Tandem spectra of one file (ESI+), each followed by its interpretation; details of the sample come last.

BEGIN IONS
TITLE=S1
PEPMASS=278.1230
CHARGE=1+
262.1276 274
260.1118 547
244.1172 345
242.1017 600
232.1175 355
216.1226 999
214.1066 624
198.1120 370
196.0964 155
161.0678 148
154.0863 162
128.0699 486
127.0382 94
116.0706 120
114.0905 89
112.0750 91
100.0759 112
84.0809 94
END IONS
Ion C11H20NO7+, likely [M+H]+ of C11H19NO7; structure open. Class: Carboxylic acids and derivatives. RT 0.3 min.
Ranked candidates for C11H19NO7 [M+H]+: O=C(CN1CCCC1C(=O)O)C(O)C(O)C(O)CO 0.25; O=C(O)C1CCCN1CC1(O)OCC(O)C(O)C1O 0.12; N-(1-Deoxy-1-fructosyl)proline, O=C(O)C1CCCN1CC1(O)OC(CO)C(O)C1O 0.07; O=C(O)C1CCCN1C1C(O)OC(CO)C(O)C1O 0.05; other 0.51
Peaks: m/z 260.1118 C11H18NO6+ (H2O lost); m/z 242.1017 C11H16NO5+ (2 H2O lost); m/z 232.1175 C10H18NO5+ (CH2O2 lost); m/z 216.1226 C10H18NO4+ (CH2O3 lost); m/z 214.1066 C10H16NO4+ (CH2O2 + H2O lost); m/z 198.1120 C10H16NO3+ (CH4O4 lost); m/z 196.0964 C10H14NO3+ (CH6O4 lost); m/z 154.0863 C8H12NO2+ (C3H8O5 lost); m/z 128.0699 C6H10NO2+ (C5H10O5 lost); m/z 127.0382 C6H7O3+ (C5H13NO4 lost); m/z 116.0706 C5H10NO2+ (C6H10O5 lost); m/z 114.0905 C6H12NO+ (C5H8O6 lost); m/z 112.0750 C6H10NO+ (C5H10O6 lost); m/z 100.0759 C5H10NO+ (C6H10O6 lost); m/z 84.0809 C5H10N+ (C6H10O7 lost)

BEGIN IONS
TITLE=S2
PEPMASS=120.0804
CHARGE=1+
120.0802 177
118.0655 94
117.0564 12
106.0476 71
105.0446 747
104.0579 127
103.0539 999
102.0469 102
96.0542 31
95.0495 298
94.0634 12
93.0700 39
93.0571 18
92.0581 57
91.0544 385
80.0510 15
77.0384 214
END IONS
Composition C8H10N+; not identified further. RT 0.5 min.
Peaks: m/z 120.0802 C8H10N+ precursor; m/z 103.0539 C8H7+ (NH3 lost); m/z 102.0469 C8H6+•; m/z 91.0544 C7H7+ (CH3N lost); m/z 77.0384 C6H5+ (C2H5N lost)

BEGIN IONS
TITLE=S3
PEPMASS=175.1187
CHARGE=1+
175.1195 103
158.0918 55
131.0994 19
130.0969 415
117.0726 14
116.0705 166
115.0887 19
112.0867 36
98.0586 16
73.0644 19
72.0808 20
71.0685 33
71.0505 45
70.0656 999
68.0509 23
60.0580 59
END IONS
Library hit: Arginine; C6H14N4O2; [M+H]+; N=C(N)NCCCC(N)C(=O)O. Belongs to Organic acids and derivatives / Carboxylic acids and derivatives. RT 0.2 min.
Peaks: m/z 175.1195 C6H15N4O2+ precursor; m/z 158.0918 C6H12N3O2+ (NH3 lost); m/z 130.0969 C5H12N3O+ (CH3NO lost); m/z 116.0705 C5H10NO2+ (CH5N3 lost); m/z 112.0867 C5H10N3+ (CH5NO2 lost); m/z 72.0808 C4H10N+ (C2H5N3O2 lost); m/z 70.0656 C4H8N+ (C2H7N3O2 lost)

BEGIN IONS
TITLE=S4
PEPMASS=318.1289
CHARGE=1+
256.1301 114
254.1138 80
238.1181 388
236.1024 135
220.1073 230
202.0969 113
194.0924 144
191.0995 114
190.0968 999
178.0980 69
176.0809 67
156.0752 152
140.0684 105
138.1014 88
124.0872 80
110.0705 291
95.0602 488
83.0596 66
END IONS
Ion C12H20N3O7+, likely [M+H]+ of C12H19N3O7; structure open. Class: Carboxylic acids and derivatives. RT 0.2 min.
Ranked candidates for C12H19N3O7 [M+H]+: <small>D</small>-Fructose-<small>L</small>-histidine, O=C(O)C(Cc1cnc[nH]1)NCC(=O)C(O)C(O)C(O)CO 0.20; N-(1-Deoxy-1-fructosyl)histidine, O=C(O)C(Cc1c[nH]cn1)NCC1(O)OC(CO)C(O)C1O 0.12; O=C(O)C(Cc1cnc[nH]1)NCC1(O)OCC(O)C(O)C1O 0.05; other 0.63
Peaks: m/z 254.1138 C11H16N3O4+ (CH2O2 + H2O lost); m/z 238.1181 C11H16N3O3+ (CH4O4 lost); m/z 236.1024 C11H14N3O3+ (CH6O4 lost); m/z 220.1073 C11H14N3O2+ (CH6O5 lost); m/z 202.0969 C11H12N3O+ (CH8O6 lost); m/z 194.0924 C9H12N3O2+ (C3H8O5 lost); m/z 190.0968 C10H12N3O+ (C2H8O6 lost); m/z 176.0809 C9H10N3O+ (C3H10O6 lost); m/z 138.1014 C7H12N3+ (C5H8O7 lost); m/z 124.0872 C6H10N3+ (C6H10O7 lost); m/z 110.0705 C5H8N3+; m/z 95.0602 C5H7N2+; m/z 83.0596 C4H7N2+

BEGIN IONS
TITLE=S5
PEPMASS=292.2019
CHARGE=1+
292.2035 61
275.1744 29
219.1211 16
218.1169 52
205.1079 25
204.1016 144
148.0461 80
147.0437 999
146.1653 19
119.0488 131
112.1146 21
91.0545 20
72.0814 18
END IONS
Composition C16H26N3O2+; not identified further. RT 3.8 min.
Peaks: m/z 292.2035 C16H26N3O2+ precursor; m/z 218.1169 C13H16NO2+ (C3H10N2 lost); m/z 204.1016 C12H14NO2+ (C4H12N2 lost); m/z 147.0437 C9H7O2+ (C7H19N3 lost); m/z 119.0488 C8H7O+ (C8H19N3O lost)

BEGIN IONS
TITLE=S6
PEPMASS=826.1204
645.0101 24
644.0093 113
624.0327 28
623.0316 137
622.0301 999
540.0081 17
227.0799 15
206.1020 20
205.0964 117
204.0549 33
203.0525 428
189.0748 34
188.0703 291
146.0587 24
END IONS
Unknown. RT 1.0 min.

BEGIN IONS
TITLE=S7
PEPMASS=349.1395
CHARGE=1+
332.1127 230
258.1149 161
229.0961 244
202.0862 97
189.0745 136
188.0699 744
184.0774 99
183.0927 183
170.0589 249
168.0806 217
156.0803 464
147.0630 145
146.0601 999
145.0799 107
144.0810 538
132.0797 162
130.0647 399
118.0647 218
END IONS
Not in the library, but it fragments like 1-beta-D-Glucopyranosyl-L-tryptophan (NC(Cc1cn(C2OC(CO)C(O)C(O)C2O)c2ccccc12)C(=O)O) offset by -18.0106 = -H2O. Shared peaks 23, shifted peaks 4. Ion formula C17H21N2O6+. Most simply water lost: an anhydro form, or an in-source dehydration ion of the same compound, position undetermined. The link is tentative. RT 0.9 min.
Peaks: m/z 332.1127 C17H18NO6+ (NH3 lost); m/z 229.0961 C13H13N2O2+ (C4H8O4 lost); m/z 202.0862 C12H12NO2+ (C5H9NO4 lost); m/z 188.0699 C11H10NO2+ (C6H11NO4 lost); m/z 170.0589 C11H8NO+ (C6H13NO5 lost); m/z 168.0806 C12H10N+ (C5H11NO6 lost); m/z 156.0803 C11H10N+ (C6H11NO6 lost); m/z 146.0601 C9H8NO+; m/z 144.0810 C10H10N+; m/z 132.0797 C9H10N+; m/z 130.0647 C9H8N+; m/z 118.0647 C8H8N+

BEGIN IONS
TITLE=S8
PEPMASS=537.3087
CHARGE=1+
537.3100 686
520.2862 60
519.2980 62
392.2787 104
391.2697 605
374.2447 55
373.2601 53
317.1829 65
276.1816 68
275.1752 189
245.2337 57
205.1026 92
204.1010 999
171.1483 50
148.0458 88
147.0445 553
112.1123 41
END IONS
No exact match. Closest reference: Dicoumaroyl Spermidine, O=C(C=Cc1ccc(O)cc1)NCCCCNCCCNC(=O)C=Cc1ccc(O)cc1 ([M+H]+ 438.2387), shifted by +99.0684 (+C5H9NO). 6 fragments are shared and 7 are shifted. Formula C30H40N4O5, [M+H]+. Treat the relationship as a lead only. RT 3.9 min.
Peaks: m/z 537.3100 C30H41N4O5+ precursor; m/z 519.2980 C30H39N4O4+ (H2O lost); m/z 391.2697 C21H35N4O3+ (C9H6O2 lost); m/z 275.1752 C16H23N2O2+; m/z 245.2337 C12H29N4O+; m/z 204.1010 C12H14NO2+; m/z 171.1483 C9H19N2O+; m/z 147.0445 C9H7O2+

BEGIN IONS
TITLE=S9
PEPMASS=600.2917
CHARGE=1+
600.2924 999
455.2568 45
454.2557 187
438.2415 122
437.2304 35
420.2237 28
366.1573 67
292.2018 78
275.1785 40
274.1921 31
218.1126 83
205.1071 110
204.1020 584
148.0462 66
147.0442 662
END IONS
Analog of Dicoumaroyl Spermidine (O=C(C=Cc1ccc(O)cc1)NCCCCNCCCNC(=O)C=Cc1ccc(O)cc1); mass difference +162.0528, +C6H10O5. 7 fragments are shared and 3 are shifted. Likely C31H41N3O9, observed as [M+H]+. The scaffold is a hypothesis. RT 3.4 min.
Peaks: m/z 600.2924 C31H42N3O9+ precursor; m/z 437.2304 C27H33O5+ (C4H9N3O4 lost); m/z 366.1573 C21H22N2O4+•; m/z 292.2018 C16H26N3O2+; m/z 275.1785 C21H23+; m/z 204.1020 C12H14NO2+; m/z 147.0442 C9H7O2+

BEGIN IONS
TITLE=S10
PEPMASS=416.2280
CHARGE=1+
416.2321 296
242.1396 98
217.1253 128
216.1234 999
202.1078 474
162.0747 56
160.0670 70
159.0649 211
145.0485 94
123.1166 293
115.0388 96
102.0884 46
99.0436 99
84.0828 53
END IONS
Ion C20H34NO8+, likely [M+H]+ of C20H33NO8; structure open. RT 3.4 min.
Ranked candidates for C20H33NO8 [M+H]+: COC(=O)CCC(=O)OCCN1C(C)(C)CC(OC(=O)CCC(=O)O)CC1(C)C (in silico) 0.17; other 0.83
Peaks: m/z 216.1234 C10H18NO4+; m/z 202.1078 C9H16NO4+; m/z 162.0747 C6H12NO4+; m/z 159.0649 C7H11O4+; m/z 145.0485 C6H9O4+; m/z 123.1166 C9H15+; m/z 115.0388 C5H7O3+; m/z 99.0436 C5H7O2+

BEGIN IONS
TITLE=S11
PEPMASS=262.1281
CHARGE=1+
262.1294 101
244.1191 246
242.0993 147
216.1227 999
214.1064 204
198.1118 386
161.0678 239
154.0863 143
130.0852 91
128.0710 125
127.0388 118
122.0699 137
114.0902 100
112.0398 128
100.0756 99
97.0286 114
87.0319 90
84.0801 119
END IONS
Composition C11H20NO6+; not identified further. Class: Carboxylic acids and derivatives. RT 0.3 min.
Peaks: m/z 262.1294 C11H20NO6+ precursor; m/z 216.1227 C10H18NO4+ (CH2O2 lost); m/z 214.1064 C10H16NO4+ (CH4O2 lost); m/z 198.1118 C10H16NO3+ (CH2O2 + H2O lost); m/z 154.0863 C8H12NO2+ (C3H8O4 lost); m/z 130.0852 C6H12NO2+ (C5H8O4 lost); m/z 128.0710 C6H10NO2+ (C5H10O4 lost); m/z 127.0388 C6H7O3+ (C5H13NO3 lost); m/z 114.0902 C6H12NO+ (C5H8O5 lost); m/z 112.0398 C5H6NO2+ (C6H14O4 lost); m/z 100.0756 C5H10NO+ (C6H10O5 lost); m/z 97.0286 C5H5O2+ (C6H15NO4 lost); m/z 84.0801 C5H10N+ (C6H10O6 lost)

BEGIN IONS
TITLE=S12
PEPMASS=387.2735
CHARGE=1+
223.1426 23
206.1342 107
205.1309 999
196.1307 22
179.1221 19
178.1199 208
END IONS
Composition C20H36N4NaO2+; not identified further. RT 4.1 min.
Peaks: m/z 205.1309 C10H18N2NaO+ (C10H18N2O lost); m/z 178.1199 C9H17NNaO+

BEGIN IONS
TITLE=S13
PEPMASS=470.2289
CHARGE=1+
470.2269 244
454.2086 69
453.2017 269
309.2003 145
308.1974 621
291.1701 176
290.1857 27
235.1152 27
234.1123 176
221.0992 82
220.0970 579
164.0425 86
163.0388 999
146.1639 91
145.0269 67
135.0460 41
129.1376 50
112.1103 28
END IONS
Composition C25H32N3O6+; not identified further. RT 3.6 min.
Peaks: m/z 470.2269 C25H32N3O6+ precursor; m/z 453.2017 C25H29N2O6+ (NH3 lost); m/z 291.1701 C16H23N2O3+ (C9H9NO3 lost); m/z 234.1123 C13H16NO3+; m/z 220.0970 C12H14NO3+; m/z 163.0388 C9H7O3+; m/z 146.1639 C7H20N3+; m/z 129.1376 C7H17N2+

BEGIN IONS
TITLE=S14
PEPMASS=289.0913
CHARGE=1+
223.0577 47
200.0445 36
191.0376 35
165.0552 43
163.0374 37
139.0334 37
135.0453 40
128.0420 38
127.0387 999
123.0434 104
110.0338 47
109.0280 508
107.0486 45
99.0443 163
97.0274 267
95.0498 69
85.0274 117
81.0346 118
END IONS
Composition C12H17O8+; not identified further. RT 0.3 min.
Peaks: m/z 127.0387 C6H7O3+ (C6H10O5 lost); m/z 123.0434 C7H7O2+ (C5H10O6 lost); m/z 109.0280 C6H5O2+ (C6H12O6 lost); m/z 107.0486 C7H7O+ (C5H10O7 lost); m/z 99.0443 C5H7O2+ (C7H10O6 lost); m/z 97.0274 C5H5O2+ (C7H12O6 lost); m/z 95.0498 C6H7O+ (C6H10O7 lost); m/z 85.0274 C4H5O2+

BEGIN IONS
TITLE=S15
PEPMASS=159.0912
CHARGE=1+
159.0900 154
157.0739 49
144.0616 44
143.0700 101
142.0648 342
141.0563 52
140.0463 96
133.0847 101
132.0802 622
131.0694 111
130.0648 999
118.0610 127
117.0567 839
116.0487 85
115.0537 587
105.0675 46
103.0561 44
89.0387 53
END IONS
Ion C10H11N2+, likely [M+H]+ of C10H10N2; structure open. Class: Indoles and derivatives. RT 0.9 min.
Ranked candidates for C10H10N2 [M+H]+: 1,2,3,4-tetrahydropyrrolo[2,3-b]indole, c1ccc2c3c([nH]c2c1)NCC3 0.39; 3-(aziridin-2-yl)-1H-indole, c1ccc2c(C3CN3)c[nH]c2c1 0.10; 2-(1H-indol-3-yl)ethanimine, N=CCc1c[nH]c2ccccc12 0.06; other 0.45
Peaks: m/z 159.0900 C10H11N2+ precursor; m/z 142.0648 C10H8N+ (NH3 lost); m/z 132.0802 C9H10N+ (HCN lost); m/z 130.0648 C9H8N+ (CH3N lost); m/z 117.0567 C8H7N+•; m/z 116.0487 C8H6N+ (C2H5N lost); m/z 115.0537 C9H7+ (CH4N2 lost); m/z 89.0387 C7H5+ (C3H6N2 lost)

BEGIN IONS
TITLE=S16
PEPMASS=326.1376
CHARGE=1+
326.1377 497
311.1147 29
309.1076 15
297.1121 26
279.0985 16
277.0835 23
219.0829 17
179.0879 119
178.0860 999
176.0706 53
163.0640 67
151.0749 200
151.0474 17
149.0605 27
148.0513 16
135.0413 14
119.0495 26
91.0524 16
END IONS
Ion C19H20NO4+, likely [M+H]+ of C19H19NO4; structure open. Class: Protoberberine alkaloids and derivatives. RT 3.6 min.
Ranked candidates for C19H19NO4 [M+H]+: Cheilanthifoline, COc1cc2c(cc1O)C1Cc3ccc4c(c3CN1CC2)OCO4 0.24; HY-N5109, COc1cc2c(cc1O)CCN1Cc3c(ccc4c3OCO4)CC21 0.21; COc1cc2c(cc1O)C1Cc3c(cc4cc3OCO4)CN1CC2 0.04; COc1cc2c(cc1O)C1Cc3cc4c(cc3CN1CC2)OCO4 0.04; other 0.47
Peaks: m/z 326.1377 C19H20NO4+ precursor; m/z 178.0860 C10H12NO2+ (C9H8O2 lost); m/z 176.0706 C10H10NO2+ (C9H10O2 lost); m/z 151.0749 C9H11O2+ (C10H9NO2 lost)

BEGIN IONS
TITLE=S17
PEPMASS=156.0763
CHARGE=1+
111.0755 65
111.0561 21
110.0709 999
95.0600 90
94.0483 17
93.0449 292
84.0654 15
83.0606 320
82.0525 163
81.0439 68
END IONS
Neutral formula C6H9N3O2 ([M+H]+); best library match histidine, SMILES NC(Cc1cnc[nH]1)C(=O)O. (Carboxylic acids and derivatives). RT 0.2 min.
Peaks: m/z 110.0709 C5H8N3+ histidine immonium; m/z 95.0600 C5H7N2+ (CH3NO2 lost); m/z 93.0449 C5H5N2+ (CH5NO2 lost); m/z 83.0606 C4H7N2+ (C2H3NO2 lost); m/z 81.0439 C4H5N2+ (C2H5NO2 lost)

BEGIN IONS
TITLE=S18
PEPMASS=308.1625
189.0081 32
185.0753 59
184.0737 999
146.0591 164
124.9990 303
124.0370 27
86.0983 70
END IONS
Unassigned. RT 0.8 min.

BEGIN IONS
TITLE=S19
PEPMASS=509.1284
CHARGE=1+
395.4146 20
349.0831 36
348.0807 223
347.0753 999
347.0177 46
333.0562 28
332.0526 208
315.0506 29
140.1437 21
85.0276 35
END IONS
Ion C23H25O13+, likely [M+H]+ of C23H24O13; structure open. Class: Flavonoids. RT 4.0 min.
Peaks: m/z 347.0753 C17H15O8+ (C6H10O5 lost); m/z 332.0526 C16H12O8+•

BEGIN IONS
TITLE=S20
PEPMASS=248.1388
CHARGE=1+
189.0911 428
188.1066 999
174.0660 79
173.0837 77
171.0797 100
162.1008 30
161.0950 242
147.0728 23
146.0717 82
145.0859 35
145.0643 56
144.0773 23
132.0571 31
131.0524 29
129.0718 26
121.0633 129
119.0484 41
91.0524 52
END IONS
C13H18N3O2+ fits the precursor and fragments; [M+H]+ of C13H17N3O2. Structure not assigned. RT 3.7 min.
Peaks: m/z 189.0911 C12H13O2+ (CH5N3 lost); m/z 188.1066 C12H14NO+ (CH4N2O lost); m/z 174.0660 C9H8N3O+ (C4H10O lost); m/z 171.0797 C12H11O+ (CH7N3O lost); m/z 161.0950 C11H13O+ (C2H5N3O lost); m/z 146.0717 C8H8N3+ (C5H10O2 lost); m/z 145.0643 C10H9O+ (C3H9N3O lost); m/z 121.0633 C6H7N3+•; m/z 119.0484 C8H7O+ (C5H11N3O lost)

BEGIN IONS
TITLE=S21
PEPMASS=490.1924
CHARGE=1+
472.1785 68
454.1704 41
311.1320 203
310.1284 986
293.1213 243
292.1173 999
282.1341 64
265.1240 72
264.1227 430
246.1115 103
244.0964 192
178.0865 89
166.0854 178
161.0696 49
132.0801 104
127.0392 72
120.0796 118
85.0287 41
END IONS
Composition C21H32NO12+; not identified further. Class: Carboxylic acids and derivatives. RT 0.6 min.
Peaks: m/z 472.1785 C21H30NO11+ (H2O lost); m/z 454.1704 C21H28NO10+ (2 H2O lost); m/z 310.1284 C15H20NO6+ (C6H12O6 lost); m/z 292.1173 C15H18NO5+ (C6H14O7 lost); m/z 282.1341 C14H20NO5+; m/z 264.1227 C14H18NO4+; m/z 246.1115 C14H16NO3+; m/z 244.0964 C14H14NO3+; m/z 178.0865 C10H12NO2+; m/z 166.0854 C9H12NO2+; m/z 132.0801 C9H10N+; m/z 127.0392 C6H7O3+; m/z 120.0796 C8H10N+; m/z 85.0287 C4H5O2+

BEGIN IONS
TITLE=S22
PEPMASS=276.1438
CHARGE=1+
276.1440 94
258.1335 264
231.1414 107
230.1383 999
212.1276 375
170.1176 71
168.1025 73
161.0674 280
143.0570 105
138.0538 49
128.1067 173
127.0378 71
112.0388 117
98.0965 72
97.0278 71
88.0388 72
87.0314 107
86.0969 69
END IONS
Composition C12H22NO6+; not identified further. Class: Carboxylic acids and derivatives. RT 0.4 min.
Peaks: m/z 276.1440 C12H22NO6+ precursor; m/z 258.1335 C12H20NO5+ (H2O lost); m/z 230.1383 C11H20NO4+ (CH2O2 lost); m/z 212.1276 C11H18NO3+ (CH2O2 + H2O lost); m/z 170.1176 C9H16NO2+ (C3H6O4 lost); m/z 138.0538 C7H8NO2+ (C5H14O4 lost); m/z 128.1067 C7H14NO+ (C5H8O5 lost); m/z 127.0378 C6H7O3+ (C6H15NO3 lost); m/z 112.0388 C5H6NO2+ (C7H16O4 lost); m/z 98.0965 C6H12N+ (C6H10O6 lost); m/z 97.0278 C5H5O2+ (C7H17NO4 lost); m/z 88.0388 C3H6NO2+ (C9H16O4 lost); m/z 86.0969 C5H12N+ (C7H10O6 lost)

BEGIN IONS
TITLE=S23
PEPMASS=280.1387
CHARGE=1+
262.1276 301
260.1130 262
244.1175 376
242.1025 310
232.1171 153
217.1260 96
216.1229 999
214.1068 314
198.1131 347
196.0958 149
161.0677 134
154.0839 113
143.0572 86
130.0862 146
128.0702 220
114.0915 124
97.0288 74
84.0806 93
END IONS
Ion C11H22NO7+, likely [M+H]+ of C11H21NO7; structure open. Class: Carboxylic acids and derivatives. RT 0.4 min.
Ranked candidates for C11H21NO7 [M+H]+: CC(C)C(NCC(=O)C(O)C(O)C(O)CO)C(=O)O 0.22; N-(1-Deoxy-1-fructosyl)valine, CC(C)C(NCC1(O)OC(CO)C(O)C1O)C(=O)O 0.20; N-(1-deoxy-fructopyranos-1-yl)-valine betaine, CC(C)C(NCC1(O)OCC(O)C(O)C1O)C(=O)O 0.19; CC(C)C(NC(C=O)C(O)C(O)C(O)CO)C(=O)O 0.08; other 0.31
Peaks: m/z 262.1276 C11H20NO6+ (H2O lost); m/z 244.1175 C11H18NO5+ (2 H2O lost); m/z 232.1171 C10H18NO5+ (CH4O2 lost); m/z 216.1229 C10H18NO4+ (CH2O2 + H2O lost); m/z 214.1068 C10H16NO4+ (CH6O3 lost); m/z 196.0958 C10H14NO3+ (CH8O4 lost); m/z 130.0862 C6H12NO2+ (C5H10O5 lost); m/z 128.0702 C6H10NO2+ (C5H12O5 lost); m/z 114.0915 C6H12NO+ (C5H10O6 lost); m/z 97.0288 C5H5O2+ (C6H17NO5 lost); m/z 84.0806 C5H10N+ (C6H12O7 lost)

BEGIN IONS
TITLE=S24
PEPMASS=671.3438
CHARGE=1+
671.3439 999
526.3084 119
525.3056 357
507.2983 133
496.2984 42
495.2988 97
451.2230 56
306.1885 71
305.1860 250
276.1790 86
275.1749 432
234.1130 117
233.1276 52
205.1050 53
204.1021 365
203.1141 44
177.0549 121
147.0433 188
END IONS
Ion C38H47N4O7+, likely [M+H]+ of C38H46N4O7; structure open. Class: Cinnamic acids and derivatives. RT 4.4 min.
Ranked candidates for C38H46N4O7 [M+H]+: COc1cc(C=CC(=O)NCCCN(CCCCNCCCNC(=O)C=Cc2ccc(O)cc2)C(=O)C=Cc2ccc(O)cc2)ccc1O (in silico) 0.09; COc1cc(C=CC(=O)N(CCCCNCCCNC(=O)C=Cc2ccc(O)cc2)CCCNC(=O)C=Cc2ccc(O)cc2)ccc1O (in silico) 0.06; other 0.85
Peaks: m/z 671.3439 C38H47N4O7+ precursor; m/z 525.3056 C29H41N4O5+ (C9H6O2 lost); m/z 507.2983 C34H39N2O2+ (C4H8N2O5 lost); m/z 495.2988 C33H39N2O2+ (C5H8N2O5 lost); m/z 305.1860 C17H25N2O3+; m/z 275.1749 C16H23N2O2+; m/z 234.1130 C13H16NO3+; m/z 233.1276 C13H17N2O2+; m/z 204.1021 C12H14NO2+; m/z 203.1141 C7H15N4O3+; m/z 177.0549 C10H9O3+; m/z 147.0433 C9H7O2+

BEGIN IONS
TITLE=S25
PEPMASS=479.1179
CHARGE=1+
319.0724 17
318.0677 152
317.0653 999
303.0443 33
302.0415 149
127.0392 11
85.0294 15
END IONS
Composition C22H23O12+; not identified further. Class: Flavonoids. RT 4.0 min.
Peaks: m/z 317.0653 C16H13O7+ (C6H10O5 lost); m/z 302.0415 C15H10O7+•

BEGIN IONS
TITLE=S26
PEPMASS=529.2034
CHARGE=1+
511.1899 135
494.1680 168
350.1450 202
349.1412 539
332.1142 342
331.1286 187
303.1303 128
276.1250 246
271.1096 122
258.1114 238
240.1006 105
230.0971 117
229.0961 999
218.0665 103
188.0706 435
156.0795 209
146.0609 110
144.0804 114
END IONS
Ion C23H33N2O12+, likely [M+H]+ of C23H32N2O12; structure open. RT 0.9 min.
Peaks: m/z 511.1899 C23H31N2O11+ (H2O lost); m/z 349.1412 C22H21O4+ (CH12N2O8 lost); m/z 332.1142 C20H16N2O3+•; m/z 331.1286 C17H19N2O5+ (C6H14O7 lost); m/z 303.1303 C13H21NO7+•; m/z 276.1250 C18H16N2O+•; m/z 271.1096 C20H15O+; m/z 258.1114 C15H16NO3+; m/z 240.1006 C15H14NO2+; m/z 229.0961 C13H13N2O2+; m/z 218.0665 C8H12NO6+; m/z 188.0706 C11H10NO2+; m/z 156.0795 C11H10N+; m/z 144.0804 C10H10N+

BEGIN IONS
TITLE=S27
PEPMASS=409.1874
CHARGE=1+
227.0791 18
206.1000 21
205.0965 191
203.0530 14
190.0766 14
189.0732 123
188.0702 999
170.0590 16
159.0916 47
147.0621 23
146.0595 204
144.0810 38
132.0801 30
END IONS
Composition C22H25N4O4+; not identified further. Class: Indoles and derivatives. RT 1.0 min.
Ranked candidates for C11H12N2O2 [2M+H]+: Tryptophan, NC(Cc1c[nH]c2ccccc12)C(=O)O 0.30; other 0.70
Peaks: m/z 205.0965 C11H13N2O2+; m/z 188.0702 C11H10NO2+; m/z 159.0916 C10H11N2+; m/z 146.0595 C9H8NO+

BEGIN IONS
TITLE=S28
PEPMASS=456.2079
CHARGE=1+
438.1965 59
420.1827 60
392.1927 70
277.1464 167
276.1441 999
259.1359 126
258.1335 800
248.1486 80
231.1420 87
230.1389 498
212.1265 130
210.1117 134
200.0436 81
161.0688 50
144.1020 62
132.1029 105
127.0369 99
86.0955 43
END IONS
Ion C18H34NO12+, likely [M+H]+ of C18H33NO12; structure open. RT 0.4 min.
Ranked candidates for C18H33NO12 [M+H]+: CC(C)CC(NCC1(O)OCC(O)C(OC2OC(CO)C(O)C(O)C2O)C1O)C(=O)O 0.23; CC(C)CC(NCC1(O)OC(CO)C(OC2OC(CO)C(O)C(O)C2O)C1O)C(=O)O 0.13; other 0.64
Peaks: m/z 438.1965 C18H32NO11+ (H2O lost); m/z 420.1827 C18H30NO10+ (2 H2O lost); m/z 276.1441 C12H22NO6+ (C6H12O6 lost); m/z 258.1335 C12H20NO5+ (C6H14O7 lost); m/z 248.1486 C11H22NO5+; m/z 230.1389 C11H20NO4+; m/z 212.1265 C11H18NO3+; m/z 210.1117 C11H16NO3+; m/z 144.1020 C7H14NO2+; m/z 86.0955 C5H12N+

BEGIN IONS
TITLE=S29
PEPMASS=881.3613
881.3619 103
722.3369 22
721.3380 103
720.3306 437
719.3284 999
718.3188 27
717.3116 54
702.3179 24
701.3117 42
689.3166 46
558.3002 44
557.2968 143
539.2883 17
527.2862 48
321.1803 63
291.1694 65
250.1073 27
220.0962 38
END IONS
Not annotated. RT 4.6 min.

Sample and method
Source given for the study: food metagenome
Mass spectrometer: maXis
Preparation in this study: Ethanol extraction of food samples; C18 reversed-phase UHPLC on a Bruker maXis Impact, positive-mode LC-MS/MS.
Method: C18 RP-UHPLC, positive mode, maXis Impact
Extract: ethanol
Material: pine nuts from club med salad
Food group: Pine_nuts_Pignolias
Data set: GFOP - Food - Plate15 grain
